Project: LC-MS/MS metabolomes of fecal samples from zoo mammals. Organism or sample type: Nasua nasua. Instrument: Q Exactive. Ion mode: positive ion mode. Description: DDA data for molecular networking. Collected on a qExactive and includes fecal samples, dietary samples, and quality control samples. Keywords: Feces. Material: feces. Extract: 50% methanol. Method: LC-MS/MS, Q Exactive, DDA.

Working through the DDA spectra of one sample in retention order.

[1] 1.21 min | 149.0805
strong (>30%): 57.034 [C3H5O+ (loss of C3H8O3)] 75.044 [C3H7O2+ (loss of C3H6O2)] 87.044 [C4H7O2+ (loss of C2H6O2)]
medium (5-30%): 131.070 [C6H11O3+ (loss of H2O)] 149.081 [C6H13O4+ precursor] 59.049 [C3H7O+ (loss of C3H6O3)] 112.028 101.059 [C5H9O2+ (loss of CH4O2)] 131.001 112.991 83.049 [C5H7O+ (loss of CH6O3)] 104.053
weak (<5%): 133.032 56.050
Annotation: Composition C6H13O4+; not identified further.

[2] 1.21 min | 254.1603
strong (>30%): 254.161 [C11H20N5O2+ precursor] 195.113 [C10H15N2O2+ (loss of CH5N3)]
medium (5-30%): 69.034 [C4H5O+] 161.030 194.128 [C10H16N3O+ (loss of CH4N2O)] 81.070 [C6H9+] 237.135 [C11H17N4O2+ (loss of NH3)] 179.000 231.003 162.031 208.097
Annotation: Ion C11H20N5O2+, likely [M+H]+ of C11H19N5O2; structure open.
Candidates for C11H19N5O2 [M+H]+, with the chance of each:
- Verpacamide A, NC(N)=NCCCC1NC(=O)C2CCCN2C1=O 48%
- not listed 52%

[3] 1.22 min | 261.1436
strong (>30%): 84.081 [C5H10N+] 130.086 [C6H12NO2+] 215.139 [C10H19N2O3+ (loss of CH2O2)]
medium (5-30%): 219.134 [C9H19N2O4+ (loss of C2H2O)] 149.012 129.102 [C6H13N2O+] 223.049 197.128 [C10H17N2O2+ (loss of CH2O2 + H2O)] 225.124 [C11H17N2O3+ (loss of 2 H2O)] 198.112 [C10H16NO3+ (loss of CH5NO2)] 86.097 [C5H12N+] 186.986 147.113 [C6H15N2O2+] 243.134 [C11H19N2O4+ (loss of H2O)] 214.118 261.145 [C11H21N2O5+ precursor] 243.044 167.023 168.975 173.129 [C8H17N2O2+ (loss of C3H4O3)] 126.092 [C7H12NO+] 131.002
Annotation: Ion C11H21N2O5+, likely [M+H]+ of C11H20N2O5; structure open. Class: Carboxylic acids and derivatives.
Candidates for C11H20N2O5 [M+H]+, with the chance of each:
- 6-amino-2-(4-carboxybutanoylamino)hexanoic acid, NCCCCC(NC(=O)CCCC(=O)O)C(=O)O 19%
- 2-amino-6-(4-carboxybutanoylamino)hexanoic acid, NC(CCCCNC(=O)CCCC(=O)O)C(=O)O 6%
- not listed 75%

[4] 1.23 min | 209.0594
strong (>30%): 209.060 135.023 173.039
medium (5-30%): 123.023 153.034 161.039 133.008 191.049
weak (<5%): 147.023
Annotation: Level 4: C14H9O2+.

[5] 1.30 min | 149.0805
strong (>30%): 57.034 [C3H5O+ (loss of C3H8O3)] 75.044 [C3H7O2+ (loss of C3H6O2)] 87.044 [C4H7O2+ (loss of C2H6O2)]
medium (5-30%): 131.070 [C6H11O3+ (loss of H2O)] 149.081 [C6H13O4+ precursor] 59.049 [C3H7O+ (loss of C3H6O3)] 131.002 112.028 101.060 [C5H9O2+ (loss of CH4O2)] 83.049 [C5H7O+ (loss of CH6O3)] 112.991 119.070 [C5H11O3+ (loss of CH2O)]
Annotation: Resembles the [M+H]+ spectrum of Ethylene glycol diglycidyl ether (C(COCC1CO1)OCC1CO1, m/z 175.0965); the precursor differs by -C2H2. Ion C6H13O4+, neutral C6H12O4. Likely change: C2H2 fewer. Treat the relationship as a lead only.

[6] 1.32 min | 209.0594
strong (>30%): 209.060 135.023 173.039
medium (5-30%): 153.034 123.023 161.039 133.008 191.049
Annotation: Level 4: C14H9O2+.

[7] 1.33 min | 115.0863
strong (>30%): 115.087 [C5H11N2O+ precursor]
medium (5-30%): 58.065 [C3H8N+ (loss of C2H3NO)] 87.092 [C4H11N2+ (loss of CO)] 87.055 [C3H7N2O+ (loss of C2H4)]
weak (<5%): 56.050 [C3H6N+ (loss of C2H5NO)] 60.045 [C2H6NO+ (loss of C3H5N)] 72.937 74.060 [C3H8NO+ (loss of C2H3N)] 72.044 [C3H6NO+ (loss of C2H5N)] 57.034 [C3H5O+ (loss of C2H6N2)] 56.965 70.065 [C4H8N+ (loss of CH3NO)]
Annotation: Ion C5H11N2O+, likely [M+H]+ of C5H10N2O; structure open.
Candidates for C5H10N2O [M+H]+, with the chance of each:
- 1,3-Dimethyl-2-imidazolidinone, CN1CCN(C)C1=O 39%
- 1-methylpiperazin-2-one, CN1CCNCC1=O 4%
- not listed 57%

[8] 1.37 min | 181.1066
strong (>30%): 57.034 [C3H5O+] 140.041 75.044 [C3H7O2+] 136.076 89.060 [C4H9O2+ (loss of C3H8O3)] 165.055 59.049 [C3H7O+] 163.018 71.049 [C4H7O+]
medium (5-30%): 149.046 112.028 123.044 87.044 [C4H7O2+ (loss of C3H10O3)] 145.008 131.070 [C6H11O3+ (loss of CH6O2)] 147.044 107.070 [C4H11O3+ (loss of C3H6O2)] 139.924 119.049 93.055 [C3H9O3+ (loss of C4H8O2)] 135.068 101.060 [C5H9O2+ (loss of C2H8O3)]
Annotation: Ion C7H17O5+, likely [M+H]+ of C7H16O5; structure open.
Candidates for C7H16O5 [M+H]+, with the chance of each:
- 3-(2-hydroxy-3-methoxypropoxy)propane-1,2-diol, COCC(O)COCC(O)CO 11%
- 3-[(2S)-3-hydroxy-2-methoxypropoxy]propane-1,2-diol, COC(CO)COCC(O)CO 8%
- COCC(CO)OC(CO)CO (in silico) 3%
- not listed 78%

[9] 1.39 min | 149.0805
strong (>30%): 57.034 [C3H5O+ (loss of C3H8O3)] 75.044 [C3H7O2+ (loss of C3H6O2)] 87.044 [C4H7O2+ (loss of C2H6O2)]
medium (5-30%): 131.070 [C6H11O3+ (loss of H2O)] 149.081 [C6H13O4+ precursor] 59.049 [C3H7O+ (loss of C3H6O3)] 101.060 [C5H9O2+ (loss of CH4O2)] 83.049 [C5H7O+ (loss of CH6O3)]
weak (<5%): 131.002
Annotation: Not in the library, but it fragments like Ethylene glycol diglycidyl ether (C(COCC1CO1)OCC1CO1) offset by -26.0157 = -C2H2. So [M+H]+ of C6H12O4. Treat the relationship as a lead only.

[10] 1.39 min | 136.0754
strong (>30%): 91.054 [C7H7+ (loss of CH3NO)] 136.076 [C8H10NO+ precursor] 119.049 [C8H7O+ (loss of NH3)]
medium (5-30%): 112.028 90.948 72.937 123.023 118.065 [C8H8N+ (loss of H2O)]
weak (<5%): 107.085 113.964 109.065 [C7H9O+ (loss of HCN)] 84.015
Annotation: Composition C8H10NO+; not identified further. Possibly formed in the source.

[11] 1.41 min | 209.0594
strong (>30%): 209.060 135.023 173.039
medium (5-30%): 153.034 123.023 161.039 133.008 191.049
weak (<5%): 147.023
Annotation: Precursor ion composition C14H9O2+; no structure assigned.

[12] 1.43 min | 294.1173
strong (>30%): 138.055 [C7H8NO2+] 126.055 [C6H8NO2+]
medium (5-30%): 168.065 [C8H10NO3+] 144.066 [C6H10NO3+] 186.076 [C8H12NO4+] 234.019 220.002 84.044 [C4H6NO+] 98.060 [C5H8NO+] 155.987
Annotation: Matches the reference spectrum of N-Acetylmuramic Acid. Formula C11H19NO8, ion [M+H]+, structure CC(=O)NC1C(O)OC(CO)C(O)C1OC(C)C(=O)O. Class: Organic oxygen compounds / Organooxygen compounds.

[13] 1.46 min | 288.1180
strong (>30%): 116.071 [C5H10NO2+] 70.065 [C4H8N+]
medium (5-30%): 173.092 [C7H13N2O3+] 224.103 [C10H14N3O3+ (loss of CH2O2 + H2O)] 145.061 [C5H9N2O3+] 127.050 [C5H7N2O2+] 84.081 [C5H10N+] 199.071 [C8H11N2O4+ (loss of C3H7NO2)] 242.114 [C10H16N3O4+ (loss of CH2O2)] 173.056 [C6H9N2O4+]
weak (<5%): 175.119 270.108 [C11H16N3O5+ (loss of H2O)]
Annotation: Ion C11H18N3O6+, likely [M+H]+ of C11H17N3O6; structure open.
Candidates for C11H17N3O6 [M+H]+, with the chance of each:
- Asp-Gly-Pro, NC(CC(=O)O)C(=O)NCC(=O)N1CCCC1C(=O)O 27%
- NC(CC(=O)NCC(=O)N1CCCC1C(=O)O)C(=O)O (in silico) 9%
- not listed 64%

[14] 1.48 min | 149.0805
strong (>30%): 57.034 [C3H5O+ (loss of C3H8O3)] 75.044 [C3H7O2+ (loss of C3H6O2)] 87.044 [C4H7O2+ (loss of C2H6O2)]
medium (5-30%): 131.070 [C6H11O3+ (loss of H2O)] 149.081 [C6H13O4+ precursor] 59.049 [C3H7O+ (loss of C3H6O3)] 101.060 [C5H9O2+ (loss of CH4O2)] 119.070 [C5H11O3+ (loss of CH2O)]
weak (<5%): 131.002 112.991
Annotation: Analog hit: Ethylene glycol diglycidyl ether | C(COCC1CO1)OCC1CO1 | [M+H]+ | delta -26.0157 | -C2H2. That gives C6H12O4 ([M+H]+). The formula is firmer than the structure.

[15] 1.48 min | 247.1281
strong (>30%): 86.096 [C5H12N+] 183.113 [C9H15N2O2+ (loss of CH2O2 + H2O)]
medium (5-30%): 118.086 [C5H12NO2+] 72.081 [C4H10N+] 172.978 84.081 [C5H10N+] 84.044 [C4H6NO+] 229.021 229.119 [C10H17N2O4+ (loss of H2O)]
weak (<5%): 143.118 [C7H15N2O+]
Annotation: Ion C10H19N2O5+, likely [M+H]+ of C10H18N2O5; structure open. Class: Carboxylic acids and derivatives.
Candidates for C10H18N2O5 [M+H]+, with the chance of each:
- Ile-Asp, CCC(C)C(N)C(=O)NC(CC(=O)O)C(=O)O 14%
- Leu-Asp, CC(C)CC(N)C(=O)NC(CC(=O)O)C(=O)O 12%
- Asp-Ile, CCC(C)C(NC(=O)C(N)CC(=O)O)C(=O)O 3%
- not listed 71%

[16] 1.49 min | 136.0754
strong (>30%): 136.076 [C8H10NO+ precursor] 91.054 [C7H7+ (loss of CH3NO)] 119.049 [C8H7O+ (loss of NH3)]
medium (5-30%): 118.065 [C8H8N+ (loss of H2O)]
weak (<5%): 123.023
Annotation: Composition C8H10NO+; not identified further.

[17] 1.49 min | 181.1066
strong (>30%): 57.034 [C3H5O+] 136.076 89.060 [C4H9O2+ (loss of C3H8O3)] 75.044 [C3H7O2+] 71.049 [C4H7O+] 59.049 [C3H7O+] 165.055 140.041
medium (5-30%): 163.018 123.044 87.044 [C4H7O2+ (loss of C3H10O3)] 131.070 [C6H11O3+ (loss of CH6O2)] 112.028 107.070 [C4H11O3+ (loss of C3H6O2)] 147.044 145.008 101.060 [C5H9O2+ (loss of C2H8O3)] 119.049 93.055 [C3H9O3+ (loss of C4H8O2)] 135.068 119.071 [C5H11O3+ (loss of C2H6O2)] 139.924
Annotation: Ion C7H17O5+, likely [M+H]+ of C7H16O5; structure open.
Candidates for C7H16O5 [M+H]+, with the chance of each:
- 3-(2-hydroxy-3-methoxypropoxy)propane-1,2-diol, COCC(O)COCC(O)CO 11%
- 3-[(2S)-3-hydroxy-2-methoxypropoxy]propane-1,2-diol, COC(CO)COCC(O)CO 8%
- COCC(CO)OC(CO)CO (in silico) 3%
- not listed 78%

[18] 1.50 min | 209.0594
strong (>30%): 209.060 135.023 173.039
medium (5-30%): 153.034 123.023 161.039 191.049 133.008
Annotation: Precursor ion composition C14H9O2+; no structure assigned.

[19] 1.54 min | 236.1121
strong (>30%): 126.055 [C6H8NO2+] 144.065 [C6H10NO3+ (loss of C3H8O3)]
medium (5-30%): 138.055 [C7H8NO2+ (loss of C2H10O4)] 84.044 [C4H6NO+] 186.076 [C8H12NO4+ (loss of CH6O2)] 60.045 204.087 [C8H14NO5+ (loss of CH4O)] 168.065 [C8H10NO3+ (loss of CH8O3)] 110.071 98.060 175.997 164.985 96.044 [C5H6NO+]
weak (<5%): 146.060
Annotation: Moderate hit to Methyl 2-acetamido-2-deoxy-beta-D-glucopyranoside, COC1OC(CO)C(O)C(O)C1NC(C)=O; C9H17NO6 as [M+H]+. The formula is firmer than the structure. Compound class: Organic oxygen compounds > Organooxygen compounds.

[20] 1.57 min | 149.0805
strong (>30%): 57.034 [C3H5O+ (loss of C3H8O3)] 75.044 [C3H7O2+ (loss of C3H6O2)]
medium (5-30%): 87.044 [C4H7O2+ (loss of C2H6O2)] 131.070 [C6H11O3+ (loss of H2O)] 149.081 [C6H13O4+ precursor] 59.049 [C3H7O+ (loss of C3H6O3)] 119.070 [C5H11O3+ (loss of CH2O)] 101.060 [C5H9O2+ (loss of CH4O2)]
weak (<5%): 131.002
Annotation: Level 3: related to the [M+H]+ ion of Ethylene glycol diglycidyl ether, C(COCC1CO1)OCC1CO1, with -C2H2 (-26.0157 Da). So [M+H]+ of C6H12O4. Most simply C2H2 fewer, position undetermined. The formula is firmer than the structure.

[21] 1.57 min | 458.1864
strong (>30%): 70.065 [C4H8N+] 286.139 [C12H20N3O5+] 189.087 [C7H13N2O4+]
medium (5-30%): 224.103 [C10H14N3O3+] 127.050 [C5H7N2O2+] 252.097 [C11H14N3O4+] 270.108 [C11H16N3O5+]
weak (<5%): 155.081 [C7H11N2O2+] 173.056 [C6H9N2O4+]
Annotation: Composition C18H28N5O9+; not identified further. This ion alone may not settle the call.

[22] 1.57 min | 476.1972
strong (>30%): 245.077 [C9H13N2O6+] 72.081 [C4H10N+] 217.082 [C8H13N2O5+]
medium (5-30%): 157.097 [C7H13N2O2+] 102.055 [C4H8NO2+] 232.130 [C9H18N3O4+] 133.060 [C4H9N2O3+] 199.071 [C8H11N2O4+] 302.097 [C11H16N3O7+] 84.045 [C4H6NO+] 130.050 [C5H8NO3+] 228.049 [C9H10NO6+]
Annotation: Ion C18H30N5O10+, likely [M+H]+ of C18H29N5O10; structure open. Class: Polypeptides.

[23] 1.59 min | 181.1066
strong (>30%): 89.060 [C4H9O2+ (loss of C3H8O3)] 136.076 57.034 [C3H5O+] 59.049 [C3H7O+] 71.049 [C4H7O+] 75.044 [C3H7O2+] 165.055
medium (5-30%): 123.044 163.018 131.070 [C6H11O3+ (loss of CH6O2)] 107.070 [C4H11O3+ (loss of C3H6O2)] 93.054 [C3H9O3+ (loss of C4H8O2)] 147.044 140.041 87.044 [C4H7O2+ (loss of C3H10O3)] 119.049 145.008 112.028 181.107 [C7H17O5+ precursor] 163.096 [C7H15O4+ (loss of H2O)] 119.070 [C5H11O3+ (loss of C2H6O2)]
Annotation: Ion C7H17O5+, likely [M+H]+ of C7H16O5; structure open.
Candidates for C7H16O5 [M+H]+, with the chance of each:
- 3-(2-hydroxy-3-methoxypropoxy)propane-1,2-diol, COCC(O)COCC(O)CO 11%
- 3-[(2S)-3-hydroxy-2-methoxypropoxy]propane-1,2-diol, COC(CO)COCC(O)CO 8%
- COCC(CO)OC(CO)CO (in silico) 3%
- not listed 78%

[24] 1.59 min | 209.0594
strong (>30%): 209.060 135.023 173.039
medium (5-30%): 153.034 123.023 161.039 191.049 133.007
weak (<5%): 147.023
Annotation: Precursor ion composition C14H9O2+; no structure assigned.

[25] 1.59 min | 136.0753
strong (>30%): 136.076 [C8H10NO+ precursor] 91.054 [C7H7+ (loss of CH3NO)] 119.049 [C8H7O+ (loss of NH3)]
weak (<5%): 118.065 [C8H8N+ (loss of H2O)]
Annotation: Composition C8H10NO+; not identified further.
